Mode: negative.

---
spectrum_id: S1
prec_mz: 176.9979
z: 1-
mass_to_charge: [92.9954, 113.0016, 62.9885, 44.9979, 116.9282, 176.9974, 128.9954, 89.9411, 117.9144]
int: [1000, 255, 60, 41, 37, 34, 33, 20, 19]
ann: ["C3F3- (loss of CH2F2O2)", "C3HF4- (loss of CHFO2)", "CFO2-", "CHO2-", null, "C4H2F5O2- (precursor)", null, null, null]
The ion is C4H2F5O2-. Estimated probability 0.99. Eluted at 12.0 min. Energy setting: 20.

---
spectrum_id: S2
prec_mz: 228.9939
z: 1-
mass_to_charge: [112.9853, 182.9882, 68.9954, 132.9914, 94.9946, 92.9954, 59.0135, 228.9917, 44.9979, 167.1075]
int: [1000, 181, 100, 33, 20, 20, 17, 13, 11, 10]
ann: ["C2F3O2-", "C3HF6O2- (loss of CH2O2)", "CF3-", null, null, null, null, "C4H3F6O4- (precursor)", null, null]
The ion is C4H3F6O4-. Class: Organooxygen compounds. Estimated probability 0.99. Eluted at 11.2 min. Energy setting: 20.

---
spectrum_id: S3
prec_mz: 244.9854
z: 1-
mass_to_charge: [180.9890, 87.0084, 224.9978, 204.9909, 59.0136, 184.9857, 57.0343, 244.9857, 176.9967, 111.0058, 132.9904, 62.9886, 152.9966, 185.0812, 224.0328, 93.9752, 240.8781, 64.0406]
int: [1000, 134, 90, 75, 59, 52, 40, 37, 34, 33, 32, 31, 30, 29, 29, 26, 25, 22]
ann: ["C4H2F4NaO2- (loss of CHFO2)", "C3H3O3-", null, null, "C2H3O2-", "C5HF4O3- (loss of H2FNaO)", null, "C5H3F5NaO4- (precursor)", null, null, null, null, null, null, null, null, null, null]
The ion is C5H3F5NaO4-. This ion alone may not settle the call. Estimated probability 0.97. Eluted at 12.1 min. Energy setting: 20.

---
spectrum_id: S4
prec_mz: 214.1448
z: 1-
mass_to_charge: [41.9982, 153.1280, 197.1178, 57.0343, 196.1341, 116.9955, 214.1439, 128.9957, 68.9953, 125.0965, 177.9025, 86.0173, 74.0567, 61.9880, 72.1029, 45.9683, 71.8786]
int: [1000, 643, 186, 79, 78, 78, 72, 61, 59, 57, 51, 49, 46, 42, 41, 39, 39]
ann: ["CNO-", "C10H17O- (loss of CH3NO2)", "C11H17O3- (loss of NH3)", "C3H5O-", "C11H18NO2- (loss of H2O)", null, "C11H20NO3- (precursor)", null, null, "C8H13O- (loss of C3H7NO2)", null, null, null, null, null, null, null]
Ion C11H20NO3-, likely [M-H]- of C11H21NO3; structure open. Class: Fatty Acyls. Estimated probability 0.98. Eluted at 11.4 min. Energy setting: 35.
Chance of each structure for C11H21NO3 [M-H]-: 11-amino-11-oxoundecanoic acid, NC(=O)CCCCCCCCCC(=O)O (in silico) (15%); N-hydroxy-10-oxoundecanamide, CC(=O)CCCCCCCCC(=O)NO (4%); none of these (81%)

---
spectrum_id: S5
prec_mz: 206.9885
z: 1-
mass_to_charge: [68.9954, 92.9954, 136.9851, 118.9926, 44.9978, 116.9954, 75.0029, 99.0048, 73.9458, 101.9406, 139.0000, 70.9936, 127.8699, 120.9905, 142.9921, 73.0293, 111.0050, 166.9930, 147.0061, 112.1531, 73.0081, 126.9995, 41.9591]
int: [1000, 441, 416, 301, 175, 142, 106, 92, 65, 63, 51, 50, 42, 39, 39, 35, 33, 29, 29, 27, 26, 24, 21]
ann: ["CF3-", "C3F3-", "C4F3O2- (loss of CHF3)", "C2F5- (loss of C3HFO2)", "CHO2-", "C5F3- (loss of HF3O2)", null, "C5HF2-", null, null, null, "C3FO-", null, null, null, null, null, null, null, null, null, null, null]
The ion is C5HF6O2-. Estimated probability 0.96. Eluted at 11.6 min. Energy setting: 35.

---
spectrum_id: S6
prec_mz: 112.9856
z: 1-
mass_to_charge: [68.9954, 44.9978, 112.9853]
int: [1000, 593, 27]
ann: ["CF3- (loss of CO2)", null, "C2F3O2- (precursor)"]
The ion is C2F3O2-. Class: Carboxylic acids and derivatives. May be an in-source fragment. Estimated probability 0.98. Eluted at 11.5 min. Energy setting: 20.

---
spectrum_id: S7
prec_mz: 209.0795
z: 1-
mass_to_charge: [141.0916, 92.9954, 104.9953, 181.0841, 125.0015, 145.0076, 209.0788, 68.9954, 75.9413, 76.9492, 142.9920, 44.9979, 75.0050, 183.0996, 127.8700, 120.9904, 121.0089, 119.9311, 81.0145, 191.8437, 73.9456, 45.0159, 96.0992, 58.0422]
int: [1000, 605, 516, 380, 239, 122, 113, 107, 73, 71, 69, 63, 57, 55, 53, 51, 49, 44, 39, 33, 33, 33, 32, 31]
ann: ["C8H13O2- (loss of CHNaO2)", "C3H2NaO2-", "C4H2NaO2-", "C8H14NaO3- (loss of CO)", null, null, "C9H14NaO4- (precursor)", "CH2NaO2-", null, null, null, "CHO2-", null, null, null, "C4H2NaO3- (loss of C5H12O)", null, null, null, null, null, null, null, null]
The ion is C9H14NaO4-. This ion alone may not settle the call. Estimated probability 0.98. Eluted at 11.2 min. Energy setting: 35.

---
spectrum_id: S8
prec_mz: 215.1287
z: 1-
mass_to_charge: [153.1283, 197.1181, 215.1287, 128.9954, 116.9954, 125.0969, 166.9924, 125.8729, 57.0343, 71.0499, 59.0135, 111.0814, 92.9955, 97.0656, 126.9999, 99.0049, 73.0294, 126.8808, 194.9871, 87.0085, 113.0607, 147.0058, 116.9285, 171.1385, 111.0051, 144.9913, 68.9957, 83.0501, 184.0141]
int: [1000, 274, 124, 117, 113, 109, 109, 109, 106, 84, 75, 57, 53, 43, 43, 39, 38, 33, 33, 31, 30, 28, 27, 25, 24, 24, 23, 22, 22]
ann: ["C10H17O- (loss of CH2O3)", "C11H17O3- (loss of H2O)", "C11H19O4- (precursor)", null, null, "C8H13O- (loss of C3H6O3)", null, null, "C3H5O-", "C4H7O-", null, null, null, "C6H9O-", null, null, null, null, null, null, null, null, null, "C10H19O2- (loss of CO2)", null, null, null, "C5H7O-", null]
Tentative: Undecanedioic acid (C11H20O4, [M-H]-), O=C(O)CCCCCCCCCC(=O)O, or a close isomer. Lipid shorthand: FA 11:1;O2. Belongs to Lipids and lipid-like molecules / Fatty Acyls. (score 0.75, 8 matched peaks). Eluted at 12.0 min. Energy setting: 35.

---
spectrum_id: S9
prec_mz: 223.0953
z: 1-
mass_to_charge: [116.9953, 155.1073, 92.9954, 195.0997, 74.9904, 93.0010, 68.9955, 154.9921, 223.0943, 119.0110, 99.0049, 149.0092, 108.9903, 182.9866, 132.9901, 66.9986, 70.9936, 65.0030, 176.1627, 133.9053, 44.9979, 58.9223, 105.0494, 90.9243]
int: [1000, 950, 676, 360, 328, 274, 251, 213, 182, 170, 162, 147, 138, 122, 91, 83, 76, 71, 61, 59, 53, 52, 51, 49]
ann: [null, "C9H15O2- (loss of CHNaO2)", "C3H2NaO2-", "C9H16NaO3- (loss of CO)", null, null, "CH2NaO2-", null, "C10H16NaO4- (precursor)", "C5H4NaO2-", null, null, "C3H2NaO3-", null, null, null, null, "C4HO-", null, null, "CHO2-", null, null, null]
Ion C10H16NaO4-, likely [M+Na-2H]- of C10H18O4; structure open. Class: Fatty Acyls. This ion alone may not settle the call. Estimated probability 0.91. Eluted at 11.6 min. Energy setting: 35.

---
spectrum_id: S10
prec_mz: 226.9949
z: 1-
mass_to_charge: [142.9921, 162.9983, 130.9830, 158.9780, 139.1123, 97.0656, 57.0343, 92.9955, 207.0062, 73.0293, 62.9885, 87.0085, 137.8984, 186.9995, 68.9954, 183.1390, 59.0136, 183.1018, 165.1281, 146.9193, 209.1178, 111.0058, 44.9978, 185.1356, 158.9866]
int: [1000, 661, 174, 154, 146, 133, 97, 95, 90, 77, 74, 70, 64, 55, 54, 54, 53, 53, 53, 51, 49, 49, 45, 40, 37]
ann: ["C4F5- (loss of CH2F2O2)", "C4HF6- (loss of CHFO2)", null, null, null, null, null, "C3F3-", null, null, "CFO2-", null, null, null, "CF3-", null, null, null, null, null, null, "C3H2F3O-", "CHO2-", null, null]
The ion is C5H2F7O2-. Estimated probability 0.99. Eluted at 11.8 min. Energy setting: 20.

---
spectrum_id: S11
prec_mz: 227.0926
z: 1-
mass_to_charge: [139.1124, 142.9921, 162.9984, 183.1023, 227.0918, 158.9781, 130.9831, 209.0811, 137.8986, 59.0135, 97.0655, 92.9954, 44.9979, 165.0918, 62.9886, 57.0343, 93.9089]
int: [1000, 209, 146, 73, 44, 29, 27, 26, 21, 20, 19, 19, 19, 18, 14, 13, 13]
ann: ["C9H15O- (loss of C2O4)", null, null, "C10H15O3- (loss of CO2)", "C11H15O5- (precursor)", null, null, null, null, null, null, null, null, null, null, null, null]
Ion C11H15O5-, likely [M-H]- of C11H16O5; structure open. Estimated probability 0.99. Eluted at 11.3 min. Energy setting: 20.
Chance of each structure for C11H16O5 [M-H]-: CC1=CC(=O)OC1(O)CCC(C)CC(=O)O (7%); none of these (93%)

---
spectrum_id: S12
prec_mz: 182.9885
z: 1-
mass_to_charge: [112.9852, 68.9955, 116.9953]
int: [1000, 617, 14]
ann: ["C2F3O2- (loss of CHF3)", "CF3-", null]
The ion is C3HF6O2-. Estimated probability 0.92. Eluted at 11.6 min. Energy setting: 20.

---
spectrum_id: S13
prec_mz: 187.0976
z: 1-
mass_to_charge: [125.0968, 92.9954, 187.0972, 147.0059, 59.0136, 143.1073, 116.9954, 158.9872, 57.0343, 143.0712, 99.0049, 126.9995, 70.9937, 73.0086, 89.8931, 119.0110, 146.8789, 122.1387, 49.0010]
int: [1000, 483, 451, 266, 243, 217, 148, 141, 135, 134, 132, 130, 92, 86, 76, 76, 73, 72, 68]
ann: ["C8H13O- (loss of CH2O3)", null, "C9H15O4- (precursor)", null, "C2H3O2-", "C8H15O2- (loss of CO2)", null, null, "C3H5O-", "C7H11O3- (loss of C2H4O)", null, null, null, null, null, null, null, null, null]
The ion is C9H15O4-. Estimated probability 0.98. Eluted at 11.3 min. Energy setting: 20.

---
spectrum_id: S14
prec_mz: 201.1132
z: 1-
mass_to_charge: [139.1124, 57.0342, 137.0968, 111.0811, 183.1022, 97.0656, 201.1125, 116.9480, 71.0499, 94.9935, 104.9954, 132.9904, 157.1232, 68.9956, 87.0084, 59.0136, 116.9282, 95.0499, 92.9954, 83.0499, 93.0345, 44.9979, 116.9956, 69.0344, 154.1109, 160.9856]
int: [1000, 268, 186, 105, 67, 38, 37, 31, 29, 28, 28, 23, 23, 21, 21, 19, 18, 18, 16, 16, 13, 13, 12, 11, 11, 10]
ann: ["C9H15O- (loss of CH2O3)", "C3H5O-", "C9H13O- (loss of CH2O2 + H2O)", "C7H11O- (loss of C3H6O3)", "C10H15O3- (loss of H2O)", null, "C10H17O4- (precursor)", null, null, null, null, null, null, null, null, null, null, null, null, null, null, null, null, null, null, null]
Ion C10H17O4-, likely [M-H]- of C10H18O4; structure open. Class: Fatty Acyls. Estimated probability 0.97. Eluted at 11.7 min. Energy setting: 35.

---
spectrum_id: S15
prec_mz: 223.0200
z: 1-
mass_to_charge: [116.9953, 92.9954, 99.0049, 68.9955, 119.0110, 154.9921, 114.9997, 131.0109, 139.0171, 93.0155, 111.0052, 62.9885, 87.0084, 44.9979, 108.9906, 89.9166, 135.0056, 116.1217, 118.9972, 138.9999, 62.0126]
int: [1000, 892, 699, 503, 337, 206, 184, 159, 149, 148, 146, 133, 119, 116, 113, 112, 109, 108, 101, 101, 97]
ann: ["C5F3-", "C3F3-", "C5HF2-", "CF3-", "C5H2F3-", "C5F5- (loss of CH5FO2)", null, "C6H2F3- (loss of H3F3O2)", "C5H3F4- (loss of CH2F2O2)", "C3H3F2O-", null, "CFO2-", null, "CHO2-", "C3F3O-", null, "C5H2F3O- (loss of CH3F3O)", null, null, "C4H2F3O2- (loss of C2H3F3)", null]
The ion is C6H5F6O2-. Estimated probability 0.91. Eluted at 11.3 min. Energy setting: 35.

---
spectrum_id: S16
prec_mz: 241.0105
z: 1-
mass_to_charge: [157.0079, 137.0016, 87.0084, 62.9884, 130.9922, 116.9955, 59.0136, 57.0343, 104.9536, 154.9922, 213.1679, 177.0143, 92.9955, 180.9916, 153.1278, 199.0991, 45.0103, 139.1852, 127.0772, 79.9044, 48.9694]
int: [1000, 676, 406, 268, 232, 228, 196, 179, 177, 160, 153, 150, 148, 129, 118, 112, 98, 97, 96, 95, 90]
ann: ["C5H2F5- (loss of CH2F2O2)", "C5HF4-", null, "CFO2-", null, "C5F3-", "C2H3O2-", null, null, "C5F5- (loss of CH4F2O2)", null, "C5H3F6- (loss of CHFO2)", "C3F3-", null, null, null, null, null, null, null, null]
The ion is C6H4F7O2-. Estimated probability 0.99. Eluted at 11.5 min. Energy setting: 20.

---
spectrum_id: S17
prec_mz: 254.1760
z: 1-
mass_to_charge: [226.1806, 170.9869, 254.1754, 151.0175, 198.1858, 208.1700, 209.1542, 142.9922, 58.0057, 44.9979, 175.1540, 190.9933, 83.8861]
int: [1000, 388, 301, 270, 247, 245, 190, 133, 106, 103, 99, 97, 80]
ann: ["C13H24NO2- (loss of CO)", null, "C14H24NO3- (precursor)", null, "C12H24NO- (loss of C2O2)", "C13H22NO- (loss of CH2O2)", "C13H21O2- (loss of CH3NO)", null, null, "CHO2-", null, null, null]
The ion is C14H24NO3-. Estimated probability 0.95. Eluted at 11.8 min. Energy setting: 20.

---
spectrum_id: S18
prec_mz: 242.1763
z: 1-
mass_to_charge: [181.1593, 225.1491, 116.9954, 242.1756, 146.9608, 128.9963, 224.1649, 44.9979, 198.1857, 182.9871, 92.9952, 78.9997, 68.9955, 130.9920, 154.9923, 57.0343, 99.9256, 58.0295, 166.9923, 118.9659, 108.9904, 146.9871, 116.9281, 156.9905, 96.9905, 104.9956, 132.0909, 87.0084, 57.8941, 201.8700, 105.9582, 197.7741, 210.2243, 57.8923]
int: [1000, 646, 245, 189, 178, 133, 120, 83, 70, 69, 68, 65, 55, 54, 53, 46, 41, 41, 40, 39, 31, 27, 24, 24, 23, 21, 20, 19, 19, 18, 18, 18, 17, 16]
ann: ["C12H21O- (loss of CH3NO2)", "C13H21O3- (loss of NH3)", null, "C13H24NO3- (precursor)", null, null, "C13H22NO2- (loss of H2O)", "CHO2-", "C12H24NO- (loss of CO2)", null, null, null, null, null, null, "C3H5O-", null, "C2H4NO-", null, null, null, null, null, null, null, null, null, null, null, null, null, null, null, null]
Ion C13H24NO3-, likely [M-H]- of C13H25NO3; structure open. Class: Fatty Acyls. Estimated probability 0.99. Eluted at 12.2 min. Energy setting: 35.
Chance of each structure for C13H25NO3 [M-H]-: 13-amino-13-oxotridecanoic acid, NC(=O)CCCCCCCCCCCC(=O)O (in silico) (16%); none of these (84%)

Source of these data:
Organism: Homo sapiens
MS platform: Thermo Orbitrap Fusion Lumos Tribrid
Preparation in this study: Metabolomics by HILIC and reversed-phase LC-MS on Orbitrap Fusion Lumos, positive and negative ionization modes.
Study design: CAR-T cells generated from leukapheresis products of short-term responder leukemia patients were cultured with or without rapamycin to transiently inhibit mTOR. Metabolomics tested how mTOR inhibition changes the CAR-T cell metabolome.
Material: CAR-T cells
Health: leukemia, short-term responder to CD19 CAR T therapy
Treatment: untreated control
Method: reversed-phase negative mode
Title: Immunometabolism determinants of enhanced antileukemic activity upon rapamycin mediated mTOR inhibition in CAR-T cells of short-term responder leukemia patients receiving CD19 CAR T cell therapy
